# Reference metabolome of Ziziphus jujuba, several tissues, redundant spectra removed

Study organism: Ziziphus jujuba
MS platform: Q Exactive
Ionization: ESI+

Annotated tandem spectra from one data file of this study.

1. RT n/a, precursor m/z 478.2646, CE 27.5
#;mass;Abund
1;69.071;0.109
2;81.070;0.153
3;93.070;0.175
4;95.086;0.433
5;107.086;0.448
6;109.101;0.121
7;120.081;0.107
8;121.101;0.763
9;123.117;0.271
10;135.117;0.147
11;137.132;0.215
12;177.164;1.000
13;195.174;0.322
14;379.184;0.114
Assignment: Fragment formulas: 177.164 C13H21+, 121.101 C9H13+, 107.086 C8H11+. Ion C22H40NO10+, likely [M+NH4]+ of C22H36O10; structure open.

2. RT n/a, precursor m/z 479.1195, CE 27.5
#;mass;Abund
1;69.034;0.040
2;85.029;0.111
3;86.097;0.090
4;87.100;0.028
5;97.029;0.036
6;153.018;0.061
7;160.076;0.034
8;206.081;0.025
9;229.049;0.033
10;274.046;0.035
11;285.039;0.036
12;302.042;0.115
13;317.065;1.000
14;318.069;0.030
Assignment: Neutral losses: C6H10O5 (an anhydrohexose) to 317.065. Characteristic ions: 153.018 flavonoid A-ring RDA ion (1,3A+). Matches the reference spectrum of Isorhamnetin-3-O-glucoside. Formula C22H22O12, ion [M+H]+, structure Oc1ccc(-c2oc3cc(O)cc(O)c3c(=O)c2OC2OC(CO)C(O)C(O)C2O)cc1OC. Isomers are not excluded.

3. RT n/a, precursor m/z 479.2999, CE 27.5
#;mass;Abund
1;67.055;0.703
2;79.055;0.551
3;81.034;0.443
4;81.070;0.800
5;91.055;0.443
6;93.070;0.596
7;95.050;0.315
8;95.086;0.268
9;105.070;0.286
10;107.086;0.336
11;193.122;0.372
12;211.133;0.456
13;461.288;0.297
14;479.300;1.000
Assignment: Fragments: 211.133 C12H19O3+, 93.070 C7H9+, 81.070 C6H9+, 81.034 C5H5O+, 79.055 C6H7+, 67.055 C5H7+. Composition C27H43O7+; not identified further.

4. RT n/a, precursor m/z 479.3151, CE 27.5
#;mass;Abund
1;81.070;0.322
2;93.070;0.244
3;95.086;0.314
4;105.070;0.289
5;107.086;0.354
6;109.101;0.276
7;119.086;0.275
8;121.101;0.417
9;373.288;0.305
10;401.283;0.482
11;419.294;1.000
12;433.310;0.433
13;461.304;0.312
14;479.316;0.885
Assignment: Assigned ions: 433.310 C30H41O2+, 419.294 C29H39O2+, 401.283 C29H37O+. Tentative composition C31H43O4+.

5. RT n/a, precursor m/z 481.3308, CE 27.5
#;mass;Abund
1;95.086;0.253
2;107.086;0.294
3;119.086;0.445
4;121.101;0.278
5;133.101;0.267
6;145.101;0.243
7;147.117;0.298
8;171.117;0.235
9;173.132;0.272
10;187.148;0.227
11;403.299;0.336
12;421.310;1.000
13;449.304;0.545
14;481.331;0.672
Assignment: Main product ions: 421.310 C29H41O2+, 403.299 C29H39O+, 147.117 C11H15+, 121.101 C9H13+, 119.086 C9H11+, 107.086 C8H11+. Level 3: related to the [M+H-H2O]+ ion of a known compound, CC(=O)OC1CCC2(C)C3CCC4(C)C(CC5CCCCC54C(C)=O)C3CC3OC32C1, with +C4H6O (+70.0419 Da). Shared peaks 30, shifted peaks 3. That gives C31H45O4+. The link is tentative.

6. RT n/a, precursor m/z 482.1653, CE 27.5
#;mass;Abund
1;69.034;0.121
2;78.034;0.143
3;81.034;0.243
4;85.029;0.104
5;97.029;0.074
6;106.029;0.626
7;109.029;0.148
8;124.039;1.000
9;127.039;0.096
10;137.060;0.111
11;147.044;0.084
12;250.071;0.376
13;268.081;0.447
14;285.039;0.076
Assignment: Peaks explained: 268.081 C12H14NO6+, 250.071 C12H12NO5+, 124.039 C6H6NO2+, 106.029 C6H4NO+. Composition C22H28NO11+; not identified further. Class: Organooxygen compounds.

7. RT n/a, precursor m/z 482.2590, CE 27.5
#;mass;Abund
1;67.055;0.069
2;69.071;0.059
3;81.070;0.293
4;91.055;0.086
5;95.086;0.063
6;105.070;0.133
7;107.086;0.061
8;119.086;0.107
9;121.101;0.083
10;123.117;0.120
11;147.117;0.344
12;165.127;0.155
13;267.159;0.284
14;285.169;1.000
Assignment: Fragment formulas: 285.169 C15H25O5+, 147.117 C11H15+, 81.070 C6H9+. Ion C21H40NO11+, likely [M+NH4]+ of C21H36O11; structure open.

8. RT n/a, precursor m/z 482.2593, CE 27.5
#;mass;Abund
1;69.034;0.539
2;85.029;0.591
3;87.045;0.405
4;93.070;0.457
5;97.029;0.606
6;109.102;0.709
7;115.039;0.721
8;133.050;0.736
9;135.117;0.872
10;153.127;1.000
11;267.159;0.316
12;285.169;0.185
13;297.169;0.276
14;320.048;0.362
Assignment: Fragment formulas: 153.127 C10H17O+, 135.117 C10H15+. Ion C21H40NO11+, likely [M+NH4]+ of C21H36O11; structure open.

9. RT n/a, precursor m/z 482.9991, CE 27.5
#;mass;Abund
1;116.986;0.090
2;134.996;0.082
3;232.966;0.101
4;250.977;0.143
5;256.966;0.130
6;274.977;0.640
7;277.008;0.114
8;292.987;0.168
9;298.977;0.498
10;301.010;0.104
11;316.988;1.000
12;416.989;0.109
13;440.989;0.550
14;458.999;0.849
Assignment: Not annotated.

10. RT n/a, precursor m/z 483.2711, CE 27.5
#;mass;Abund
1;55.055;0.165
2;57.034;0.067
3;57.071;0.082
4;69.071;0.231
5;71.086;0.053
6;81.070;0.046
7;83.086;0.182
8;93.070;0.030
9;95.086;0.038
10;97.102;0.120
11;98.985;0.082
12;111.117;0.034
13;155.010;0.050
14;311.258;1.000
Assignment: Fragments: 311.258 C19H35O3+, 83.086 C6H11+, 69.071 C5H9+, 55.055 C4H7+. Ion C22H44O9P+, likely [M+H]+ of C22H43O9P; structure open.

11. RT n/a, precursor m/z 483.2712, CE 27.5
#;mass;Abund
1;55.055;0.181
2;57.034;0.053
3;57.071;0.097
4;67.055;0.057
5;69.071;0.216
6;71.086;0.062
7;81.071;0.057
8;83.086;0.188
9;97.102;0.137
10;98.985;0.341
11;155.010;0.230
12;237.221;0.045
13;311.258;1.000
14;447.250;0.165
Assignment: Peaks explained: 311.258 C19H35O3+, 155.010 C3H8O5P+, 98.985 H4O4P+, 83.086 C6H11+, 69.071 C5H9+, 55.055 C4H7+. Ion C22H44O9P+, likely [M+H]+ of C22H43O9P; structure open.

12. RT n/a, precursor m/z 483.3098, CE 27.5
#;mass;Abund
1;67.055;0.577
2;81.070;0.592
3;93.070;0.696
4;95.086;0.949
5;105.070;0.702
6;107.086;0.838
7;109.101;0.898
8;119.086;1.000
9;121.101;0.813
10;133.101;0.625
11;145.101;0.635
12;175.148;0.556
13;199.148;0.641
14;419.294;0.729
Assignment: Assigned ions: 119.086 C9H11+, 109.101 C8H13+, 95.086 C7H11+. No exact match. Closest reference: Alisol F 24-acetate, CC(=O)OC(C1CC(C)C2=C3CC(O)C4C5(C)CCC(=O)C(C)(C)C5CCC4(C)C3(C)CC2O1)C(C)(C)O ([M+H-H2O]+ 513.3575), shifted by -30.0470 (-C2H6). 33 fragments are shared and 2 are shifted. That gives C30H43O5+. The scaffold is a hypothesis.

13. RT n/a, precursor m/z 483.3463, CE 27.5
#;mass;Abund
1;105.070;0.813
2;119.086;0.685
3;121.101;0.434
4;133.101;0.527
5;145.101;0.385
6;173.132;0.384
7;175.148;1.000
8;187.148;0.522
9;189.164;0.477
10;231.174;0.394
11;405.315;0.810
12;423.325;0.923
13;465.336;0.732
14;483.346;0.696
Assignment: Composition C31H47O4+; not identified further.

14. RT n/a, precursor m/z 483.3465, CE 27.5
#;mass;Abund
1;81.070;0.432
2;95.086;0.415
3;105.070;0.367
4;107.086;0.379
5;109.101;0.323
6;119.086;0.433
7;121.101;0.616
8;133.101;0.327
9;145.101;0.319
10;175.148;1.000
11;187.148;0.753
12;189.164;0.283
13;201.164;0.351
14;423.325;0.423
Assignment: Peaks explained: 423.325 C29H43O2+, 187.148 C14H19+, 175.148 C13H19+, 121.101 C9H13+, 119.086 C9H11+, 81.070 C6H9+. [M+H]+ of C31H46O4; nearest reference C12CC(C)(C(=O)OC)CCC1(C)CCC1(C)C2=CC(=O)C2C3(C)CCC(=O)C(C)(C)C3CCC21C, or a close isomer. Could also be COC(=O)C1(C)CCC2(C)CCC3(C)C(=C2C1)CC(=O)C1C2(C)CCC(=O)C(C)(C)C2CCC13C.

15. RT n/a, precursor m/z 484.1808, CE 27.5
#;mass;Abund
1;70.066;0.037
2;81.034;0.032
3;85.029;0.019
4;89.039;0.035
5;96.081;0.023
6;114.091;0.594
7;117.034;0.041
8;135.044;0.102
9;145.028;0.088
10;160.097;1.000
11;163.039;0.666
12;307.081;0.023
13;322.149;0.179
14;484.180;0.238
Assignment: Tentative composition C22H30NO11+.

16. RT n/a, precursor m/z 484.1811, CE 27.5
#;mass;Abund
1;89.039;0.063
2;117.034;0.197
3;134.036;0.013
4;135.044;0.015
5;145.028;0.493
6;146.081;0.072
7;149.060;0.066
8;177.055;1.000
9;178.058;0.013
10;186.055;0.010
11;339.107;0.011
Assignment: Fragment formulas: 177.055 C10H9O3+, 145.028 C9H5O2+, 117.034 C8H5O+. Composition C22H30NO11+; not identified further.

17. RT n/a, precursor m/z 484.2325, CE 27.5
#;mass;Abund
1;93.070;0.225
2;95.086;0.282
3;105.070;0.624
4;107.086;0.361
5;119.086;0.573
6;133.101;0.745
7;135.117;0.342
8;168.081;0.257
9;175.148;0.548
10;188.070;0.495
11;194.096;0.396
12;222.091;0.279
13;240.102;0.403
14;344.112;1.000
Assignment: Peaks explained: 344.112 C18H18NO6+, 188.070 C11H10NO2+, 175.148 C13H19+, 133.101 C10H13+, 119.086 C9H11+, 105.070 C8H9+. Ion C27H34NO7+, likely [M+H]+ of C27H33NO7; structure open.

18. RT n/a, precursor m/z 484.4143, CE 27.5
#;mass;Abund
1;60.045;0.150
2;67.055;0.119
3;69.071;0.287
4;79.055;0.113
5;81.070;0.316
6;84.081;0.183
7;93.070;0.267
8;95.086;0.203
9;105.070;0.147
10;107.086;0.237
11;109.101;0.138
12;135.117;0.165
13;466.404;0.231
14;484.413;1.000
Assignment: Fragment formulas: 81.070 C6H9+, 69.071 C5H9+. Composition C32H54NO2+; not identified further.

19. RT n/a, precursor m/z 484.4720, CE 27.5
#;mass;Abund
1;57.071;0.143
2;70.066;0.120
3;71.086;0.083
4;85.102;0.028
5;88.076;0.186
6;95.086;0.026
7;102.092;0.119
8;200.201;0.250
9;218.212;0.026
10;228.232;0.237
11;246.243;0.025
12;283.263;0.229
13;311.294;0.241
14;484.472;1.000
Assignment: Main product ions: 311.294 C20H39O2+, 228.232 C14H30NO+, 200.201 C12H26NO+. Composition C30H62NO3+; not identified further.

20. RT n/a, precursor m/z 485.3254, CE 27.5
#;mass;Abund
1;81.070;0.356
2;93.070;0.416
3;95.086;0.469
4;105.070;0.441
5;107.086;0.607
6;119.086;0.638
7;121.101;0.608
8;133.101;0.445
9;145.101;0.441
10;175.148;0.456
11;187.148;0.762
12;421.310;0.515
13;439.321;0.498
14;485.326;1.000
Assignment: Main product ions: 187.148 C14H19+, 121.101 C9H13+, 119.086 C9H11+, 107.086 C8H11+. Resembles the [M+H-H2O]+ spectrum of Asiatic Acid (CC1CCC2(C(=O)O)CCC3(C)C(=CCC4C5(C)CC(O)C(O)C(C)(CO)C5CCC43C)C2C1C, m/z 471.3469); the precursor differs by +O -H2. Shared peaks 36, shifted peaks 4. Ion formula C30H45O5+. Likely change: CH2 oxidized to a carbonyl. The link is tentative.

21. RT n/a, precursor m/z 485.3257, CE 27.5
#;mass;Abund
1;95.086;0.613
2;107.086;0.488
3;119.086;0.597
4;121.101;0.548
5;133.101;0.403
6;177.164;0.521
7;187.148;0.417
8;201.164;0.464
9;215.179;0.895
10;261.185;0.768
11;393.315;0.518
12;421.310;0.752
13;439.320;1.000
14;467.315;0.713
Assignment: Main product ions: 439.320 C29H43O3+, 261.185 C17H25O2+, 215.179 C16H23+. Level 3: related to the [M+H-H2O]+ ion of Asiatic Acid, CC1CCC2(C(=O)O)CCC3(C)C(=CCC4C5(C)CC(O)C(O)C(C)(CO)C5CCC43C)C2C1C, with +O -H2 (+13.9793 Da). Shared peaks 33, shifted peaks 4. Ion formula C30H45O5+. Probably CH2 oxidized to a carbonyl; the site is not known. The scaffold is a hypothesis.

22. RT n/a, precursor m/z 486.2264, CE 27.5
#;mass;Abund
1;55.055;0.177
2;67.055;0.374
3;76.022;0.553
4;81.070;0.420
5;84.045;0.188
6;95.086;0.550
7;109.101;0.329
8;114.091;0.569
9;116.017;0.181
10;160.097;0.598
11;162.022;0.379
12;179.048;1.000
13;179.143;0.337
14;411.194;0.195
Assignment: Assigned ions: 179.048 C5H11N2O3S+, 160.097 C7H14NO3+, 114.091 C6H12NO+, 76.022 C2H6NS+. Ion C22H36N3O7S+, likely [M+H]+ of C22H35N3O7S; structure open.
Structure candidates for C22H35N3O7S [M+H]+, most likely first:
  CCCCCCCC=CC=CC(=O)NC(CCC(=O)NC(CS)C(=O)NCC(=O)O)C(=O)O (in silico) (0.11)
  CCCCCC=CC=CC(CC=O)SCC(NC(=O)CCC(N)C(=O)O)C(=O)NCC(=O)O (in silico) (0.03)
  not listed (0.86)

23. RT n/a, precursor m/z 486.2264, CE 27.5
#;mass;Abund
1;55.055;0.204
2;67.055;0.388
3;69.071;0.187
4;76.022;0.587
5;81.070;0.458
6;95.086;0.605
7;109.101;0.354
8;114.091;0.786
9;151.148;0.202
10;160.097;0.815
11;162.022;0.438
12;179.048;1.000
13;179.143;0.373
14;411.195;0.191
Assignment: Peaks explained: 179.048 C5H11N2O3S+, 160.097 C7H14NO3+, 114.091 C6H12NO+, 95.086 C7H11+. Ion C22H36N3O7S+, likely [M+H]+ of C22H35N3O7S; structure open.
Structure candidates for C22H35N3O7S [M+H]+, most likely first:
  CCCCCCCC=CC=CC(=O)NC(CCC(=O)NC(CS)C(=O)NCC(=O)O)C(=O)O (in silico) (0.11)
  CCCCCC=CC=CC(CC=O)SCC(NC(=O)CCC(N)C(=O)O)C(=O)NCC(=O)O (in silico) (0.03)
  not listed (0.86)

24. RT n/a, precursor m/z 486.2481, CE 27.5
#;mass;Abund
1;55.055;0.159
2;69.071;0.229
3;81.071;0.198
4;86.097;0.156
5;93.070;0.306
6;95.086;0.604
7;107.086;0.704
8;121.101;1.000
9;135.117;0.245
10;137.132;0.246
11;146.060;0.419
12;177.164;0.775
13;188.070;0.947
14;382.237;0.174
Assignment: Fragment formulas: 188.070 C11H10NO2+, 177.164 C13H21+, 121.101 C9H13+, 107.086 C8H11+, 95.086 C7H11+, 93.070 C7H9+. Tentative composition C27H36NO7+.

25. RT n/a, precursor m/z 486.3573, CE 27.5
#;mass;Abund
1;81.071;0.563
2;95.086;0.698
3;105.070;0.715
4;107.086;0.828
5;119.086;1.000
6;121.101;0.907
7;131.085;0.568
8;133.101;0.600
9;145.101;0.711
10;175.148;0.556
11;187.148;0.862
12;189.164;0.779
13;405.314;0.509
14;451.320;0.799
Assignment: Main product ions: 187.148 C14H19+, 121.101 C9H13+, 119.086 C9H11+. Composition C30H48NO4+; not identified further.

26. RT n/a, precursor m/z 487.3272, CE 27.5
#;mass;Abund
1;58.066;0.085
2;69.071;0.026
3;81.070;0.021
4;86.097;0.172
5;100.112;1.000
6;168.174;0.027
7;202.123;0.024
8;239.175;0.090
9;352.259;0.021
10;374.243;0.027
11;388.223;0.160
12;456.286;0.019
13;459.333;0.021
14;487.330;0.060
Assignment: Main product ions: 388.223 C21H30N3O4+, 239.175 C13H23N2O2+, 100.112 C6H14N+, 86.097 C5H12N+. Ion C27H43N4O4+, likely [M+H]+ of C27H42N4O4; structure open.

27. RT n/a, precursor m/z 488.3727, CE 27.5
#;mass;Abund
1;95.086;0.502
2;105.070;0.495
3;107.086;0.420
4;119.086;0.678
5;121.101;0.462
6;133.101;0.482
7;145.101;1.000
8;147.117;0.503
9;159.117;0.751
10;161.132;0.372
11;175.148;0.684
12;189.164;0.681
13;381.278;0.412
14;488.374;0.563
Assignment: Ion C30H50NO4+, likely [M+NH4]+ of C30H46O4; structure open. Class: Prenol lipids.
Structure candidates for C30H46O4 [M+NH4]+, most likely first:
  Gypsogenin, CC1(C)CCC2(C(=O)O)CCC3(C)C(=CCC4C5(C)CCC(O)C(C)(C=O)C5CCC43C)C2C1 (0.30)
  Zizyberanalic acid, C=C(C)C1CCC2(C(=O)O)CCC3(C)C(CCC4C5(C)C(C=O)C(O)C(C)(C)C5CCC43C)C12 (0.21)
  not listed (0.49)

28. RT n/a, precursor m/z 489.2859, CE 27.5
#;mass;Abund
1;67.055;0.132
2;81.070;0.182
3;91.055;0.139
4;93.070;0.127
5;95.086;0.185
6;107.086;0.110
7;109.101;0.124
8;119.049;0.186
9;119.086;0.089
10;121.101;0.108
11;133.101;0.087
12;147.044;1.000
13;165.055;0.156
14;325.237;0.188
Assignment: Main product ions: 325.237 C19H33O4+, 147.044 C9H7O2+, 119.049 C8H7O+. Composition C28H41O7+; not identified further.

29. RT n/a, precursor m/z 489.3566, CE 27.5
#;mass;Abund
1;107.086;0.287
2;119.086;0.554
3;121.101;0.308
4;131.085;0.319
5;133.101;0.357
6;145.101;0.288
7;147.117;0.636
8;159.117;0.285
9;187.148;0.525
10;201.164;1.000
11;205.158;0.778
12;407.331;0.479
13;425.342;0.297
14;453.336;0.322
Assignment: Main product ions: 205.158 C14H21O+, 201.164 C15H21+. [M+H]+ of C30H48O5: euscaphic acid, CC1CCC2(C(=O)O)CCC3(C)C(=CCC4C5(C)CC(O)C(O)C(C)(C)C5CCC43C)C2C1(C)O, or an isomer much like it. Class: Prenol lipids.
Structure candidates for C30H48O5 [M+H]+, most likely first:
  euscaphic acid, CC1CCC2(C(=O)O)CCC3(C)C(=CCC4C5(C)CC(O)C(O)C(C)(C)C5CCC43C)C2C1(C)O (0.48)
  arjunic acid, CC1(C)CCC2(C(=O)O)CCC3(C)C(=CCC4C5(C)CC(O)C(O)C(C)(C)C5CCC43C)C2C1O (0.07)
  CC(C(=O)O)C1(O)CCC2C3=CCC4C5(C)CC(O)C(O)C(C)(C)C5CCC4(C)C3(C)CCC21C (0.04)
  CC1(C)CCC2(C(=O)O)CCC3(C)C(=CCC4C5(C)CC(O)C(O)C(C)(C)C5CCC43C)C2(O)C1 (0.04)
  not listed (0.37)

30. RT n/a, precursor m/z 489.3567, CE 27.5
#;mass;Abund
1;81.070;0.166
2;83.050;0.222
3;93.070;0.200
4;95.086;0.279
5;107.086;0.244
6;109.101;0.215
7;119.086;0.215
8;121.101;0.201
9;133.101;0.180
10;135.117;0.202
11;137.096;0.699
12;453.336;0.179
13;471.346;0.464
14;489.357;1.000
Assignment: Peaks explained: 137.096 C9H13O+, 95.086 C7H11+. Level 3: related to the [M+H-H2O]+ ion of alisol A 24-acetate, CC(=O)OC(C(O)CC(C)C1=C2CC(O)C3C4(C)CCC(=O)C(C)(C)C4CCC3(C)C2(C)CC1)C(C)(C)O, with -C2H2 (-26.0157 Da). 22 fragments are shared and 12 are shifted. Ion formula C30H49O5+. Treat the relationship as a lead only.

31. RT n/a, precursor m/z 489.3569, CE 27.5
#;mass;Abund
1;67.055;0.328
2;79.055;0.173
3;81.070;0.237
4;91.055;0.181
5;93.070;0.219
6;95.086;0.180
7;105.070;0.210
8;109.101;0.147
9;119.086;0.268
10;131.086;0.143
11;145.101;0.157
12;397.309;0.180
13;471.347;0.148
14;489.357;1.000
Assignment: Main product ions: 119.086 C9H11+, 67.055 C5H7+. Composition C30H49O5+; not identified further.

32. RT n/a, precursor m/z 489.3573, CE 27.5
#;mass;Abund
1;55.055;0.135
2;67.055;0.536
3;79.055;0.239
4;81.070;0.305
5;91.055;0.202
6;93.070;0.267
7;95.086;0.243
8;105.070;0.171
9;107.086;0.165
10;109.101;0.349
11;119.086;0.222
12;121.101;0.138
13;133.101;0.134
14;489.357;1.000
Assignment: Peaks explained: 109.101 C8H13+, 67.055 C5H7+. Composition C30H49O5+; not identified further.

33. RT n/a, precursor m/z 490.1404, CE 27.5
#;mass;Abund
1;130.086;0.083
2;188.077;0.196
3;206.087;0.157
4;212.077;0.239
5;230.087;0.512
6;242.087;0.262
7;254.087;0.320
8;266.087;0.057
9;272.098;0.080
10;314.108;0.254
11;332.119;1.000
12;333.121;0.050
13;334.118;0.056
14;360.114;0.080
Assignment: No annotation.
